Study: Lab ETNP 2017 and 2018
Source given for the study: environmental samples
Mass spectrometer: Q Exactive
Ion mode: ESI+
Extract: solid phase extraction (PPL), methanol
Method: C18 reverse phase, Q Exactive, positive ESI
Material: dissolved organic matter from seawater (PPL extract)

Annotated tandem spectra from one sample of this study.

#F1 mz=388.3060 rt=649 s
# strong
81.070 [C6H9+],91.054 [C7H7+],95.085 [C7H11+],109.101 [C8H13+],254.248 [C16H32NO+],261.220 [C18H29O+],289.215 [C19H29O2+ (loss of C2H13NO3)],293.247 [C19H33O2+ (loss of C2H9NO3)],296.330,307.226 [C19H31O3+ (loss of C2H11NO2)],339.253 [C20H35O4+ (loss of CH7NO)],356.279 [C20H38NO4+ (loss of CH4O)]
# weak
83.086 [C6H11+],93.070 [C7H9+],105.070 [C8H9+],107.085 [C8H11+],121.101 [C9H13+],123.117 [C9H15+],135.117 [C10H15+],147.117 [C11H15+],149.132 [C11H17+],161.133 [C12H17+],243.212 [C18H27+],247.108,279.232 [C18H31O2+],325.236 [C19H33O4+ (loss of C2H9NO)],356.017,370.294 [C21H40NO4+ (loss of H2O)]
Assignment: The ion is C21H42NO5+.

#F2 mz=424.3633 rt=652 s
# strong
85.101 [C6H13+],89.060,99.117 [C7H15+],117.091 [C6H13O2+],133.086,141.164 [C10H21+],151.097 [C6H15O4+],209.138 [C9H21O5+]
# weak
81.070,83.086 [C6H11+],95.085 [C7H11+],97.101 [C7H13+],101.096,103.075 [C5H11O2+],107.086,139.148 [C10H19+],191.128 [C9H19O4+],199.206 [C13H27O+],239.149 [C10H23O6+],249.170,267.180 [C12H27O6+],407.337 [C22H47O6+ (loss of NH3)]
Assignment: Likely formula C22H46O6 ([M+NH4]+, ion C22H50NO6+). Likely class: Organooxygen compounds.
Structure candidates for C22H46O6 [M+NH4]+, most likely first: CCCCCCCCCCOCC(C)OCC(C)OCCOCCOCCO (in silico) (17%) | not listed (83%)

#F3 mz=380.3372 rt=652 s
# strong
85.101 [C6H13+],89.060,107.070 [C4H11O3+],117.091 [C6H13O2+],141.164 [C10H21+],223.154 [C10H23O5+],363.311 [C20H43O5+ (loss of NH3)]
# weak
83.086 [C6H11+],97.101 [C7H13+],99.117 [C7H15+],111.117,147.102 [C7H15O3+],165.112 [C7H17O4+],195.123 [C8H19O5+],199.205
Assignment: Likely formula C20H42O5 ([M+NH4]+, ion C20H46NO5+). Likely class: Organooxygen compounds.

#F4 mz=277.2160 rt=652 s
# strong
81.070 [C6H9+],87.044 [C4H7O2+],93.070 [C7H9+],95.085 [C7H11+],107.086 [C8H11+],119.086 [C9H11+],121.101 [C9H13+],133.101 [C10H13+],135.117 [C10H15+],161.133 [C12H17+],231.212 [C17H27+ (loss of CH2O2)],259.205 [C18H27O+ (loss of H2O)],277.216 [C18H29O2+ (precursor)]
# weak
91.054 [C7H7+],105.070 [C8H9+],109.101 [C8H13+],135.080 [C9H11O+],137.096 [C9H13O+],147.117 [C11H15+],149.096 [C10H13O+],161.096 [C11H13O+],163.112 [C11H15O+],179.106 [C11H15O2+ (loss of C7H14)],199.148 [C15H19+ (loss of C3H10O2)],217.159 [C15H21O+ (loss of C3H8O)],241.194 [C18H25+ (loss of 2 H2O)],245.191 [C17H25O+ (loss of CH4O)],249.221 [C17H29O+ (loss of CO)]
Assignment: The ion is C18H29O2+.

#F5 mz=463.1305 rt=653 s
# strong
91.057 [C4H11S+],167.055,223.064,225.043,227.022,281.050,283.030,285.009,299.061 [C16H13NO3S+•],355.070
# weak
149.045,268.978,297.082,359.028 [C17H9F2N2O3S+]
Assignment: C23H25F3N2O5S, [M+H-2H2O]+, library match (level 2). SMILES c1(N2CC(C)N(S(=O)(=O)c3cccc4c3CC(C(=O)O)C4)C(C)C2)ccc(OC(F)(F)F)cc1

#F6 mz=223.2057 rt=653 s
# strong
125.096 [C8H13O+ (loss of C7H14)],223.206 [C15H27O+ (precursor)]
# weak
81.070 [C6H9+],83.049 [C5H7O+],83.086 [C6H11+],85.101 [C6H13+],91.058,93.070 [C7H9+],95.085 [C7H11+],97.065 [C6H9O+],107.085 [C8H11+],109.101 [C8H13+],111.081 [C7H11O+],113.096 [C7H13O+],121.101 [C9H13+],135.116 [C10H15+ (loss of C5H12O)],139.111 [C9H15O+ (loss of C6H12)],149.132 [C11H17+ (loss of C4H10O)],153.127 [C10H17O+ (loss of C5H10)],163.112,164.082,167.143 [C11H19O+ (loss of C4H8)],181.159 [C12H21O+ (loss of C3H6)],191.000,192.979,207.032,209.012,210.991
Assignment: Likely formula C15H26O ([M+H]+, ion C15H27O+).

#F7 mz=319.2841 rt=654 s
# strong
85.101 [C6H13+],89.060,133.086,151.096 [C6H15O4+]
# weak
107.070 [C4H11O3+],117.091 [C6H13O2+]
Assignment: The ion is C18H39O4+.

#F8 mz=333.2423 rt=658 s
# strong
89.060,107.085 [C8H11+],119.086 [C9H11+],121.101 [C9H13+],123.080 [C8H11O+],133.101 [C10H13+],135.080 [C9H11O+],135.117 [C10H15+],137.096 [C9H13O+],145.101 [C11H13+],151.097,159.117 [C12H15+],227.180 [C17H23+],249.185 [C16H25O2+ (loss of C5H8O)],251.179 [C19H23+ (loss of C2H10O3)],269.190 [C19H25O+ (loss of C2H8O2)],301.216 [C20H29O2+ (loss of CH4O)],333.246 [C21H33O3+ (precursor)]
# weak
91.054 [C7H7+],93.070 [C7H9+],95.085 [C7H11+],105.070 [C8H9+],131.085 [C10H11+],167.107 [C10H15O2+],193.122 [C12H17O2+],199.147,225.164,235.169 [C15H23O2+ (loss of C6H10O)]
Assignment: The ion is C21H33O3+.

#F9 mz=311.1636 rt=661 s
# strong
135.044 [C8H7O2+ methylenedioxybenzyl or methoxybenzoyl],161.096 [C11H13O+ from *C(=O)c1ccc(C(C)(C)C)cc1],177.055 [C10H9O3+ from *C(=O)CC(=O)c1ccc(OC)cc1],311.164 [C20H23O3+ (precursor)]
# weak
255.101 [C16H15O3+ from *c1ccc(C(=O)CC(=O)c2ccc(OC)cc2)cc1]
Assignment: [M+H]+, C20H22O3, COc1ccc(C(=O)CC(=O)c2ccc(C(C)(C)C)cc2)cc1, Avobenzone [level 2]

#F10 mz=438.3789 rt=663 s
# strong
85.101 [C6H13+],89.060,99.117 [C7H15+],117.091 [C6H13O2+],133.086,141.164 [C10H21+],239.149 [C10H23O6+],421.353 [C23H49O6+ (loss of NH3)]
# weak
83.085 [C6H11+],97.101 [C7H13+],101.096 [C6H13O+],107.070 [C4H11O3+],111.117,139.148,147.101 [C7H15O3+],165.113 [C7H17O4+],177.112,205.144,223.154,249.113,257.247
Assignment: Likely formula C23H48O6 ([M+NH4]+, ion C23H52NO6+).
Structure candidates for C23H48O6 [M+NH4]+, most likely first: CCCCCCCCCCOCC(C)OCC(C)OCC(C)OCCOCCO (in silico) (17%) | not listed (83%)

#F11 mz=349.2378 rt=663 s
# strong
81.070 [C6H9+],123.081 [C8H11O+],209.117 [C12H17O3+],293.175 [C17H25O4+ (loss of C4H8)],332.267,349.240 [C21H33O4+ (precursor)]
# weak
93.070 [C7H9+],95.085 [C7H11+],107.086 [C8H11+],109.101 [C8H13+],119.086 [C9H11+],121.101 [C9H13+],135.117 [C10H15+],151.112 [C10H15O+],165.128 [C11H17O+],317.212 [C20H29O3+ (loss of CH4O)]
Assignment: The ion is C21H33O4+.

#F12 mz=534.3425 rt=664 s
# strong
209.117 [C12H17O3+],237.112 [C13H17O4+],293.175 [C17H25O4+],461.254 [C26H37O7+ (loss of C4H11N)],517.314 [C30H45O7+ (loss of NH3)]
# weak
81.070,95.086 [C7H11+],153.055 [C8H9O3+],191.106
Assignment: Likely formula C30H44O7 ([M+NH4]+, ion C30H48NO7+).
